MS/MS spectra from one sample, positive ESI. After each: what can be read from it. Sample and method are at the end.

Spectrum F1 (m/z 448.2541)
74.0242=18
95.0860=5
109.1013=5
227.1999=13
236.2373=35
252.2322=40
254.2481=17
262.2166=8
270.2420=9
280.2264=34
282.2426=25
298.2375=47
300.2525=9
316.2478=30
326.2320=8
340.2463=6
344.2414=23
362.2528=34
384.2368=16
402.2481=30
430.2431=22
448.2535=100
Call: Ion C21H38NO9+, likely [M+H]+ of C21H37NO9; structure open. (p = 0.97). It comes off at 337 s.
Peak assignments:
74.0242: C2H4NO2+
95.0860: C7H11+
109.1013: C8H13+
227.1999: C14H27O2+
236.2373: C16H30N+
252.2322: C16H30NO+
254.2481: C16H32NO+
262.2166: C17H28NO+
270.2420: C16H32NO2+
280.2264: C17H30NO2+
282.2426: C17H32NO2+
298.2375: C17H32NO3+
300.2525: C17H34NO3+
316.2478: C17H34NO4+
326.2320: C18H32NO4+
362.2528: C18H36NO6+
384.2368: C20H34NO6+
402.2481: C20H36NO7+
430.2431: C21H36NO8+
448.2535: C21H38NO9+ (precursor)

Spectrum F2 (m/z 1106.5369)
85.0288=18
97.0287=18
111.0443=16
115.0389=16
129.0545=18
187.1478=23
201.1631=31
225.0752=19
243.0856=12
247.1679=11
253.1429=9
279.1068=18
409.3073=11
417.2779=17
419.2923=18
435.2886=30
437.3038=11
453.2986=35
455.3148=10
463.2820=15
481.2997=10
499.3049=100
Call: Ion C52H84NO24+, likely [M+NH4]+ of C52H80O24; structure open. Class: Prenol lipids. (p = 0.99). It comes off at 338 s.
Peak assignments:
85.0288: C4H5O2+
97.0287: C5H5O2+
111.0443: C6H7O2+
115.0389: C5H7O3+
129.0545: C6H9O3+
187.1478: C14H19+
201.1631: C15H21+
225.0752: C11H13O5+
243.0856: C11H15O6+
253.1429: C14H21O4+
279.1068: C11H19O8+
417.2779: C29H37O2+
435.2886: C29H39O3+
437.3038: C29H41O3+
453.2986: C29H41O4+
455.3148: C29H43O4+
481.2997: C23H45O10+
499.3049: C30H43O6+

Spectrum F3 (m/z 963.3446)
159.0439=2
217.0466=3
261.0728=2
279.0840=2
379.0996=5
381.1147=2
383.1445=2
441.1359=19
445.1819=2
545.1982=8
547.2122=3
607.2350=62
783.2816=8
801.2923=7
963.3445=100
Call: Ion C44H60NaO22+, likely [M+Na]+ of C44H60O22; structure open. (p = 0.99). It comes off at 341 s.
Peak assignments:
217.0466: C10H10NaO4+
379.0996: C16H20NaO9+
441.1359: C18H26NaO11+
545.1982: C26H34NaO11+
607.2350: C28H40NaO13+
783.2816: C38H48NaO16+
801.2923: C38H50NaO17+
963.3445: C44H60NaO22+ (precursor)

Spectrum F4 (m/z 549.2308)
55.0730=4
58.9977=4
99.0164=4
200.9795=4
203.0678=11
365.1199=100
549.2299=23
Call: Composition C26H38NaO11+; not identified further. (p = 0.92). It comes off at 344 s.
Peak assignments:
203.0678: C10H12NaO3+
365.1199: C16H22NaO8+
549.2299: C26H38NaO11+ (precursor)
Possible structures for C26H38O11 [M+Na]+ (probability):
C=CC(C)(O)CCC=C(C)C(=O)OCC1CCC2C(C=O)=COC(OC3OC(CO)C(O)C(O)C3O)C12: 0.26
CC(=CCO)CCC=C(C)C(=O)OC1CC(C)C2C(OC3OC(CO)C(O)C(O)C3O)OC=C(C=O)C12: 0.08
none of these: 0.66

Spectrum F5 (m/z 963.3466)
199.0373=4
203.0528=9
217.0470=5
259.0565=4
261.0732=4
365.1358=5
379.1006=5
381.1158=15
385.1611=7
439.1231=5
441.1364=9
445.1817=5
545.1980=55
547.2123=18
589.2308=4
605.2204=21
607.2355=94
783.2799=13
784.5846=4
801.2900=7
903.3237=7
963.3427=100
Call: Ion C44H60NaO22+, likely [M+Na]+ of C44H60O22; structure open. (p = 0.95). It comes off at 344 s.
Peak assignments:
199.0373: C10H8NaO3+
203.0528: C6H12NaO6+
217.0470: C10H10NaO4+
261.0732: C12H14NaO5+
365.1358: C20H22NaO5+
379.1006: C16H20NaO9+
381.1158: C16H22NaO9+
385.1611: C20H26NaO6+
439.1231: C20H23O11+
441.1364: C18H26NaO11+
445.1817: C22H30NaO8+
545.1980: C26H34NaO11+
605.2204: C28H38NaO13+
607.2355: C28H40NaO13+
903.3237: C42H56NaO20+
963.3427: C44H60NaO22+ (precursor)

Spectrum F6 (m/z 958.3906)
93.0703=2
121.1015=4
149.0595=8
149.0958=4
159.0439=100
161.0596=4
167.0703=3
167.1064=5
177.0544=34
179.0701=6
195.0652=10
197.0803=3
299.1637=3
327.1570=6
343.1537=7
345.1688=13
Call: Ion C44H64NO22+, likely [M+NH4]+ of C44H60O22; structure open. Another ion of the same compound would help confirm this. (p = 0.92). It comes off at 345 s.
Peak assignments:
149.0595: C9H9O2+
149.0958: C10H13O+
159.0439: C10H7O2+
167.1064: C10H15O2+
177.0544: C10H9O3+
179.0701: C10H11O3+
195.0652: C10H11O4+
343.1537: C20H23O5+
345.1688: C20H25O5+

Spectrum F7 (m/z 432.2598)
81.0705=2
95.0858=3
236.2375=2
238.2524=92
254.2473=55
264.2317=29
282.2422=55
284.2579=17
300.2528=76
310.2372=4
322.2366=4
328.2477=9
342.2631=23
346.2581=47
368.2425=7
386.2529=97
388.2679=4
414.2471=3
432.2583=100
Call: Ion C21H38NO8+, likely [M+H]+ of C21H37NO8; structure open. Class: Carboxylic acids and derivatives. (p = 0.94). It comes off at 346 s.
Peak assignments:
238.2524: C16H32N+
254.2473: C16H32NO+
264.2317: C17H30NO+
282.2422: C17H32NO2+
284.2579: C17H34NO2+
300.2528: C17H34NO3+
310.2372: C18H32NO3+
328.2477: C18H34NO4+
342.2631: C19H36NO4+
346.2581: C18H36NO5+
368.2425: C20H34NO5+
386.2529: C20H36NO6+
388.2679: C20H38NO6+
432.2583: C21H38NO8+ (precursor)

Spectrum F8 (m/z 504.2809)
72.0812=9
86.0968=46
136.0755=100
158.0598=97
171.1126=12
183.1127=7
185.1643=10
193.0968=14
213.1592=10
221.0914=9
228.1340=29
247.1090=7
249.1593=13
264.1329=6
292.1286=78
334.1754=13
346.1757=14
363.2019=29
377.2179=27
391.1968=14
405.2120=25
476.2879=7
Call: Ion C25H38N5O6+, likely [M+H]+ of C25H37N5O6; structure open. (p = 1.00). It comes off at 347 s.
Peak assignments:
72.0812: C4H10N+
86.0968: C5H12N+
136.0755: C8H10NO+
158.0598: C10H8NO+
171.1126: C8H15N2O2+
183.1127: C9H15N2O2+
185.1643: C10H21N2O+
193.0968: C10H13N2O2+
213.1592: C11H21N2O2+
221.0914: C11H13N2O3+
228.1340: C10H18N3O3+
249.1593: C14H21N2O2+
292.1286: C14H18N3O4+
334.1754: C17H24N3O4+
346.1757: C18H24N3O4+
363.2019: C18H27N4O4+
377.2179: C19H29N4O4+
391.1968: C19H27N4O5+
405.2120: C20H29N4O5+
476.2879: C24H38N5O5+

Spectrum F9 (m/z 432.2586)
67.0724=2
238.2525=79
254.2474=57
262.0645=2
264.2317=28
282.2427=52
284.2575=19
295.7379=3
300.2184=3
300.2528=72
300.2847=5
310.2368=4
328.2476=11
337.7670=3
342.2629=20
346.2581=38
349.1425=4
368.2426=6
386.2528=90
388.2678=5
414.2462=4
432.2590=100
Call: Ion C21H38NO8+, likely [M+H]+ of C21H37NO8; structure open. (p = 0.94). It comes off at 348 s.
Peak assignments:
238.2525: C16H32N+
254.2474: C16H32NO+
264.2317: C17H30NO+
282.2427: C17H32NO2+
284.2575: C17H34NO2+
300.2528: C17H34NO3+
310.2368: C18H32NO3+
328.2476: C18H34NO4+
342.2629: C19H36NO4+
346.2581: C18H36NO5+
368.2426: C20H34NO5+
386.2528: C20H36NO6+
388.2678: C20H38NO6+
432.2590: C21H38NO8+ (precursor)

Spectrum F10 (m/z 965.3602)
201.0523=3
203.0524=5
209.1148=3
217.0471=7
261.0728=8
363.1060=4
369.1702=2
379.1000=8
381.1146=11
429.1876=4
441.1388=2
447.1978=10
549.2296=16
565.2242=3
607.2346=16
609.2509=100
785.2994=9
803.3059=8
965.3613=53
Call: Ion C44H62NaO22+, likely [M+Na]+ of C44H62O22; structure open. (p = 0.97). It comes off at 348 s.
Peak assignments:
203.0524: C6H12NaO6+
217.0471: C10H10NaO4+
261.0728: C12H14NaO5+
379.1000: C16H20NaO9+
381.1146: C16H22NaO9+
447.1978: C22H32NaO8+
549.2296: C26H38NaO11+
607.2346: C28H40NaO13+
609.2509: C28H42NaO13+
785.2994: C38H50NaO16+
965.3613: C44H62NaO22+ (precursor)

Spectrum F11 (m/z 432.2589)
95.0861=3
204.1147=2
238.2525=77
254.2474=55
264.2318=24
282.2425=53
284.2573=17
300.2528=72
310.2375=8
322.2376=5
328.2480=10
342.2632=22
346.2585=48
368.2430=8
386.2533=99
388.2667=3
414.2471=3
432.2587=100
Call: Ion C21H38NO8+, likely [M+H]+ of C21H37NO8; structure open. (p = 0.94). It comes off at 349 s.
Peak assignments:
238.2525: C16H32N+
254.2474: C16H32NO+
264.2318: C17H30NO+
282.2425: C17H32NO2+
300.2528: C17H34NO3+
310.2375: C18H32NO3+
322.2376: C19H32NO3+
328.2480: C18H34NO4+
342.2632: C19H36NO4+
346.2585: C18H36NO5+
368.2430: C20H34NO5+
386.2533: C20H36NO6+
432.2587: C21H38NO8+ (precursor)

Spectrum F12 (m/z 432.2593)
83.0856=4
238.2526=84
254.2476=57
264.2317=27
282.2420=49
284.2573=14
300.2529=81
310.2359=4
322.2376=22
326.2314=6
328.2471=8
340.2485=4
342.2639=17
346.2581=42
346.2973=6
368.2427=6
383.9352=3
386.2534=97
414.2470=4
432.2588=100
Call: Ion C21H38NO8+, likely [M+H]+ of C21H37NO8; structure open. (p = 0.94). It comes off at 350 s.
Peak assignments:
83.0856: C6H11+
238.2526: C16H32N+
254.2476: C16H32NO+
264.2317: C17H30NO+
282.2420: C17H32NO2+
284.2573: C17H34NO2+
300.2529: C17H34NO3+
322.2376: C19H32NO3+
326.2314: C18H32NO4+
328.2471: C18H34NO4+
340.2485: C19H34NO4+
342.2639: C19H36NO4+
346.2581: C18H36NO5+
368.2427: C20H34NO5+
386.2534: C20H36NO6+
414.2470: C21H36NO7+
432.2588: C21H38NO8+ (precursor)

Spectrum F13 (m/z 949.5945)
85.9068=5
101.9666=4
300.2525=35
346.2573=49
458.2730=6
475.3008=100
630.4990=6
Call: Unknown. It comes off at 350 s.

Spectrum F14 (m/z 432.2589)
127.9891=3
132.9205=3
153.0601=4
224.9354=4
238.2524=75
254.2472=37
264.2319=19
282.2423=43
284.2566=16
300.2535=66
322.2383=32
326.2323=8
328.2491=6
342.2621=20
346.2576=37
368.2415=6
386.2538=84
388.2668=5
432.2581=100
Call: Ion C21H38NO8+, likely [M+H]+ of C21H37NO8; structure open. (p = 0.94). It comes off at 351 s.
Peak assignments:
238.2524: C16H32N+
254.2472: C16H32NO+
264.2319: C17H30NO+
282.2423: C17H32NO2+
300.2535: C17H34NO3+
322.2383: C19H32NO3+
326.2323: C18H32NO4+
328.2491: C18H34NO4+
346.2576: C18H36NO5+
386.2538: C20H36NO6+
432.2581: C21H38NO8+ (precursor)

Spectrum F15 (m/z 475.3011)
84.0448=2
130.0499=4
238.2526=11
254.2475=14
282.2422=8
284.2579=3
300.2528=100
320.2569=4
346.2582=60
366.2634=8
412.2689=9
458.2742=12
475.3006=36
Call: Best ion formula, uncertain: C23H43N2O8+. (p = 0.51). It comes off at 351 s.
Peak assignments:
238.2526: C16H32N+
254.2475: C16H32NO+
282.2422: C17H32NO2+
300.2528: C17H34NO3+
346.2582: C18H36NO5+
366.2634: C21H36NO4+
412.2689: C22H38NO6+
458.2742: C23H40NO8+
475.3006: C23H43N2O8+ (precursor)

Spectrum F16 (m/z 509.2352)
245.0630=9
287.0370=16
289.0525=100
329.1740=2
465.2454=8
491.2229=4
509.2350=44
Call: Ion C24H38NaO10+, likely [M+Na]+ of C24H38O10; structure open. (p = 0.99). It comes off at 351 s.
Peak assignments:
245.0630: C8H14NaO7+
287.0370: C9H12NaO9+
289.0525: C9H14NaO9+
465.2454: C23H38NaO8+
509.2350: C24H38NaO10+ (precursor)

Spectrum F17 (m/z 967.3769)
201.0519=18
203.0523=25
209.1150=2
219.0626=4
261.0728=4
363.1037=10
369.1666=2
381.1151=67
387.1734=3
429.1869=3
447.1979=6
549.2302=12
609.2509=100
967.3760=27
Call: Ion C44H64NaO22+, likely [M+Na]+ of C44H64O22; structure open. (p = 0.97). It comes off at 351 s.
Peak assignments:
201.0519: C10H10NaO3+
203.0523: C6H12NaO6+
363.1037: C16H20NaO8+
381.1151: C16H22NaO9+
447.1979: C22H32NaO8+
549.2302: C26H38NaO11+
609.2509: C28H42NaO13+
967.3760: C44H64NaO22+ (precursor)

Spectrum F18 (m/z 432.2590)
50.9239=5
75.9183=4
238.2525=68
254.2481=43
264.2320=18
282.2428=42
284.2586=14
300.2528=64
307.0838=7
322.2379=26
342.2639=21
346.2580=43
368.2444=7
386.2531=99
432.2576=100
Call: Composition C21H38NO8+; not identified further. (p = 0.96). It comes off at 352 s.
Peak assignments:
238.2525: C16H32N+
254.2481: C16H32NO+
264.2320: C17H30NO+
282.2428: C17H32NO2+
284.2586: C17H34NO2+
300.2528: C17H34NO3+
322.2379: C19H32NO3+
342.2639: C19H36NO4+
346.2580: C18H36NO5+
368.2444: C20H34NO5+
386.2531: C20H36NO6+
432.2576: C21H38NO8+ (precursor)

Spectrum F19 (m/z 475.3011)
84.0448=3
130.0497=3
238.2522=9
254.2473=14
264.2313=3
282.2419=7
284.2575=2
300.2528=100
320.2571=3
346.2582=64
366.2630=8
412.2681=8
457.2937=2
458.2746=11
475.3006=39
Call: Best ion formula, uncertain: C23H43N2O8+. (p = 0.51). It comes off at 352 s.
Peak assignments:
238.2522: C16H32N+
254.2473: C16H32NO+
282.2419: C17H32NO2+
300.2528: C17H34NO3+
346.2582: C18H36NO5+
366.2630: C21H36NO4+
412.2681: C22H38NO6+
458.2746: C23H40NO8+
475.3006: C23H43N2O8+ (precursor)

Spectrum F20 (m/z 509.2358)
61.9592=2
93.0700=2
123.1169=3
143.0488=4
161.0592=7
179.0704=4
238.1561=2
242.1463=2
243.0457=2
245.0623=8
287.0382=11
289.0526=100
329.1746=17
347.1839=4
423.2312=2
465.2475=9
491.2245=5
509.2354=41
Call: Ion C24H38NaO10+, likely [M+Na]+ of C24H38O10; structure open. (p = 0.96). It comes off at 352 s.
Peak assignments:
161.0592: C10H9O2+
245.0623: C8H14NaO7+
287.0382: C9H12NaO9+
289.0526: C9H14NaO9+
465.2475: C23H38NaO8+
491.2245: C24H36NaO9+
509.2354: C24H38NaO10+ (precursor)

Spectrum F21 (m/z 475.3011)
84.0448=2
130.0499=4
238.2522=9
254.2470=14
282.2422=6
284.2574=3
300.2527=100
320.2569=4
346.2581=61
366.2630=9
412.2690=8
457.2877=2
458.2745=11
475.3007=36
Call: Best ion formula, uncertain: C23H43N2O8+. (p = 0.51). It comes off at 353 s.
Peak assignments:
238.2522: C16H32N+
254.2470: C16H32NO+
282.2422: C17H32NO2+
300.2527: C17H34NO3+
346.2581: C18H36NO5+
366.2630: C21H36NO4+
412.2690: C22H38NO6+
458.2745: C23H40NO8+
475.3007: C23H43N2O8+ (precursor)

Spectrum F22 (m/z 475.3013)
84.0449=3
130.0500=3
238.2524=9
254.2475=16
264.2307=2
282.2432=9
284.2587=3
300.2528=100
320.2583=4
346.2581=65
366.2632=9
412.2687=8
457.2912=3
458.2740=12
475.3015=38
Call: Best ion formula, uncertain: C23H43N2O8+. (p = 0.51). It comes off at 354 s.
Peak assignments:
238.2524: C16H32N+
254.2475: C16H32NO+
282.2432: C17H32NO2+
300.2528: C17H34NO3+
320.2583: C20H34NO2+
346.2581: C18H36NO5+
366.2632: C21H36NO4+
412.2687: C22H38NO6+
458.2740: C23H40NO8+
475.3015: C23H43N2O8+ (precursor)

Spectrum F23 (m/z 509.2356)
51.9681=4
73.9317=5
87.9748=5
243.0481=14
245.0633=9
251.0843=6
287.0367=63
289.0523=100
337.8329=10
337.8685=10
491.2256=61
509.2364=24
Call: Ion C24H38NaO10+, likely [M+Na]+ of C24H38O10; structure open. (p = 0.96). It comes off at 355 s.
Peak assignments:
243.0481: C8H12NaO7+
245.0633: C8H14NaO7+
287.0367: C9H12NaO9+
289.0523: C9H14NaO9+
491.2256: C24H36NaO9+
509.2364: C24H38NaO10+ (precursor)

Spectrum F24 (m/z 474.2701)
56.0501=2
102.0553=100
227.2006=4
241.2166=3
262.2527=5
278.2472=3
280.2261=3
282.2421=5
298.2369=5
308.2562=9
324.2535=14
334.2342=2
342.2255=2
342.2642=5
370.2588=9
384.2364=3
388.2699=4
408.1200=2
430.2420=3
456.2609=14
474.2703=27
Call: Best formula C23H39NO9 as [M+H]+; not identified further. It comes off at 359 s.
Peak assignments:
102.0553: C4H8NO2+
262.2527: C18H32N+
282.2421: C17H32NO2+
298.2369: C17H32NO3+
324.2535: C19H34NO3+
342.2642: C19H36NO4+
370.2588: C20H36NO5+
474.2703: C23H40NO9+ (precursor)

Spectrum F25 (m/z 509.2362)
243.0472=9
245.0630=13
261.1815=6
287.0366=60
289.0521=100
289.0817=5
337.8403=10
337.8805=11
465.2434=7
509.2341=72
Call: Ion C24H38NaO10+, likely [M+Na]+ of C24H38O10; structure open. (p = 0.96). It comes off at 362 s.
Peak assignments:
243.0472: C8H12NaO7+
245.0630: C8H14NaO7+
261.1815: C15H26NaO2+
287.0366: C9H12NaO9+
289.0521: C9H14NaO9+
509.2341: C24H38NaO10+ (precursor)

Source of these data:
Organism: Rotheca myricoides
Acquired on: Orbitrap Fusion
Study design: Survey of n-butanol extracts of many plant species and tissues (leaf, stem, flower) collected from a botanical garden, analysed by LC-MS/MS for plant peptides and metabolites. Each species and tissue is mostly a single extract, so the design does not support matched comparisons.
Setting: botanical garden, adult live plants
Material: flower
Project: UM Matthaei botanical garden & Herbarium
